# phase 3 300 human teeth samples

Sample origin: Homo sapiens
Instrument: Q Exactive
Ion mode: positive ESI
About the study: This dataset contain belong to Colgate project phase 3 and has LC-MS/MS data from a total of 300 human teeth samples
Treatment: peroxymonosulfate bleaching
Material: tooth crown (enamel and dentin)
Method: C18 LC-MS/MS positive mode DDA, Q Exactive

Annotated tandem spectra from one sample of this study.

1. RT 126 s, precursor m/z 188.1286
m/z 111.0807 (I=100) [C7H11O+ (loss of C2H7NO2)]
m/z 125.0966 (I=91) [C8H13O+ (loss of CH5NO2)]
m/z 153.0914 (I=55) [C9H13O2+ (loss of H2O + NH3)]
m/z 109.0652 (I=32) [C7H9O+ (loss of C2H9NO2)]
m/z 118.0655 (I=22)
m/z 83.0858 (I=19) [C6H11+]
m/z 107.0858 (I=16) [C8H11+ (loss of CH7NO3)]
m/z 93.0700 (I=14) [C7H9+ (loss of C2H9NO3)]
m/z 171.1024 (I=12) [C9H15O3+ (loss of NH3)]
m/z 81.0701 (I=12) [C6H9+]
Interpretation: Ion formula C9H18NO3+; adduct and structure open. Likely class: Lactones. (p = 1.00)

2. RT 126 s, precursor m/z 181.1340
m/z 181.1340 (I=100) [C10H17N2O+ precursor]
m/z 123.0808 (I=10)
m/z 150.0920 (I=9) [C9H12NO+ (loss of CH5N)]
m/z 125.0714 (I=9) [C6H9N2O+ (loss of C4H8)]
m/z 163.0871 (I=4)
m/z 70.0656 (I=4) [C4H8N+]
m/z 121.1017 (I=3) [C9H13+ (loss of CH4N2O)]
m/z 164.0711 (I=3)
m/z 139.0870 (I=2) [C7H11N2O+ (loss of C3H6)]
m/z 138.0918 (I=2) [C8H12NO+ (loss of C2H5N)]
Interpretation: Ion formula C10H17N2O+; adduct and structure open. (p = 0.98)

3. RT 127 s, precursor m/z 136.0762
m/z 96.0445 (I=100) [C5H6NO+ (loss of C3H4)]
m/z 136.0762 (I=51) [C8H10NO+ precursor]
m/z 95.0604 (I=43)
m/z 93.0703 (I=40) [C7H9+ (loss of HNCO)]
m/z 96.0809 (I=40)
m/z 95.0859 (I=31)
m/z 97.0651 (I=29) [C6H9O+ (loss of C2HN)]
m/z 81.0699 (I=21) [C6H9+ (loss of C2HNO)]
m/z 110.0966 (I=21)
m/z 67.0548 (I=20) [C5H7+ (loss of C3H3NO)]
Interpretation: Ion formula C8H10NO+; adduct and structure open. (p = 0.95)

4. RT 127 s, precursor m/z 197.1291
m/z 83.0494 (I=100) [C5H7O+]
m/z 197.1293 (I=54) [C10H17N2O2+ precursor]
m/z 70.0656 (I=29) [C4H8N+]
m/z 165.1025 (I=25) [C9H13N2O+ (loss of CH4O)]
m/z 139.0759 (I=23) [C8H11O2+ (loss of C2H6N2)]
m/z 138.0921 (I=21) [C8H12NO+ (loss of C2H5NO)]
m/z 115.0872 (I=21) [C5H11N2O+ (loss of C5H6O)]
m/z 179.1195 (I=20)
m/z 152.1073 (I=20) [C9H14NO+ (loss of CH3NO)]
m/z 84.0812 (I=17) [C5H10N+]
Interpretation: Ion formula C10H17N2O2+; adduct and structure open. (p = 0.90)

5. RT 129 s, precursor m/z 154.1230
m/z 154.1231 (I=100) [C9H16NO+ precursor]
m/z 112.0760 (I=61) [C6H10NO+ (loss of C3H6)]
m/z 136.0762 (I=18)
m/z 111.0810 (I=8) [C7H11O+ (loss of C2H5N)]
m/z 122.0604 (I=7)
m/z 93.0701 (I=5) [C7H9+ (loss of C2H7NO)]
m/z 95.0859 (I=4) [C7H11+ (loss of C2H5NO)]
m/z 70.0656 (I=4) [C4H8N+ (loss of C5H8O)]
m/z 97.0651 (I=3) [C6H9O+ (loss of C3H7N)]
m/z 94.0653 (I=3) [C6H8N+ (loss of C3H8O)]
Interpretation: Ion formula C9H16NO+; adduct and structure open. (p = 0.99)

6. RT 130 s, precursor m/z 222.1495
m/z 70.0656 (I=100) [C4H8N+]
m/z 84.0810 (I=19) [C5H10N+]
m/z 205.0981 (I=10)
m/z 204.1387 (I=7) [C13H18NO+ (loss of H2O)]
m/z 176.1070 (I=2)
m/z 101.0600 (I=2)
Interpretation: Ion formula C13H20NO2+; adduct and structure open. (p = 0.99)

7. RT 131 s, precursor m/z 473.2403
m/z 70.0656 (I=100) [C4H8N+]
m/z 136.0763 (I=81) [C8H10NO+]
m/z 233.1288 (I=74) [C13H17N2O2+]
m/z 261.1240 (I=44) [C14H17N2O3+]
m/z 116.0709 (I=34) [C5H10NO2+]
m/z 126.0555 (I=32) [C6H8NO2+]
m/z 98.0602 (I=25) [C5H8NO+]
m/z 195.1136 (I=22) [C10H15N2O2+]
m/z 279.1346 (I=22) [C14H19N2O4+]
m/z 86.0603 (I=12) [C4H8NO+]
Interpretation: Likely formula C24H32N4O6 ([M+H]+, ion C24H33N4O6+). Likely class: Polypeptides. (p = 0.95).
Possible structures for C24H32N4O6 [M+H]+ (probability): 23% O=C(O)C1CCCN1C(=O)C(Cc1ccc(O)cc1)NC(=O)C1CCCN1C(=O)C1CCCN1 (in silico) | 77% none of these

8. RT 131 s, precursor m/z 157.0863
m/z 97.0650 (I=100) [C6H9O+ (loss of C2H4O2)]
m/z 99.0443 (I=64) [C5H7O2+ (loss of C3H6O)]
m/z 69.0704 (I=27) [C5H9+ (loss of C3H4O3)]
m/z 106.9921 (I=27)
m/z 96.0811 (I=26)
m/z 111.0805 (I=26) [C7H11O+ (loss of CH2O2)]
m/z 125.0033 (I=20)
m/z 124.0765 (I=20)
m/z 139.0759 (I=14) [C8H11O2+ (loss of H2O)]
m/z 93.0702 (I=13) [C7H9+ (loss of CH2O2 + H2O)]
Interpretation: Ion formula C8H13O3+; adduct and structure open. (p = 1.00)

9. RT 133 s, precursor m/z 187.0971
m/z 109.0651 (I=100) [C7H9O+ (loss of C2H6O3)]
m/z 123.0808 (I=31)
m/z 81.0702 (I=28) [C6H9+]
m/z 111.0808 (I=20) [C7H11O+ (loss of C2H4O3)]
m/z 125.0965 (I=19) [C8H13O+ (loss of CH2O3)]
m/z 153.0914 (I=13)
m/z 169.0865 (I=12) [C9H13O3+ (loss of H2O)]
m/z 111.0444 (I=11) [C6H7O2+ (loss of C3H8O2)]
m/z 141.0917 (I=9) [C8H13O2+ (loss of CH2O2)]
m/z 105.0703 (I=7) [C8H9+ (loss of CH6O4)]
Interpretation: Ion formula C9H15O4+; adduct and structure open. (p = 0.99)

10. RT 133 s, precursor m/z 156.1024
m/z 124.0761 (I=100) [C7H10NO+ (loss of CH4O)]
m/z 156.1022 (I=91) [C8H14NO2+ precursor]
m/z 139.0759 (I=69) [C8H11O2+ (loss of NH3)]
m/z 97.0649 (I=65) [C6H9O+ (loss of C2H5NO)]
m/z 91.0544 (I=45) [C7H7+ (loss of CH7NO2)]
m/z 96.0809 (I=40) [C6H10N+ (loss of C2H4O2)]
m/z 95.0857 (I=36) [C7H11+ (loss of CH3NO2)]
m/z 99.0443 (I=17) [C5H7O2+ (loss of C3H7N)]
m/z 111.0806 (I=16) [C7H11O+ (loss of CH3NO)]
m/z 109.0649 (I=13) [C7H9O+ (loss of CH5NO)]
Interpretation: Ion formula C8H14NO2+; adduct and structure open. (p = 1.00)

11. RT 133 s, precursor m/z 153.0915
m/z 111.0807 (I=100) [C7H11O+ (loss of C2H2O)]
m/z 93.0701 (I=69) [C7H9+ (loss of C2H4O2)]
m/z 130.0171 (I=20)
m/z 124.0634 (I=19)
m/z 83.0605 (I=18)
m/z 95.0494 (I=16) [C6H7O+ (loss of C3H6O)]
m/z 124.0758 (I=15)
m/z 107.0857 (I=14) [C8H11+ (loss of CH2O2)]
m/z 102.0218 (I=13)
m/z 108.0809 (I=13)
Interpretation: Ion formula C9H13O2+; adduct and structure open. (p = 1.00)

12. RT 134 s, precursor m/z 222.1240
m/z 72.0812 (I=100) [C4H10N+]
m/z 129.1026 (I=90) [C6H13N2O+ (loss of C5H3NO)]
m/z 165.1025 (I=19) [C9H13N2O+ (loss of C2H3NO)]
m/z 94.0289 (I=19) [C5H4NO+]
m/z 151.0506 (I=16) [C7H7N2O2+ (loss of C4H9N)]
m/z 163.0870 (I=15) [C9H11N2O+ (loss of C2H5NO)]
m/z 70.0655 (I=14) [C4H8N+]
m/z 84.0811 (I=12) [C5H10N+]
m/z 205.0977 (I=9) [C11H13N2O2+ (loss of NH3)]
m/z 191.0820 (I=9) [C10H11N2O2+ (loss of CH5N)]
Interpretation: Likely formula C11H15N3O2 ([M+H]+, ion C11H16N3O2+). Likely class: Carboxylic acids and derivatives. (p = 0.79)
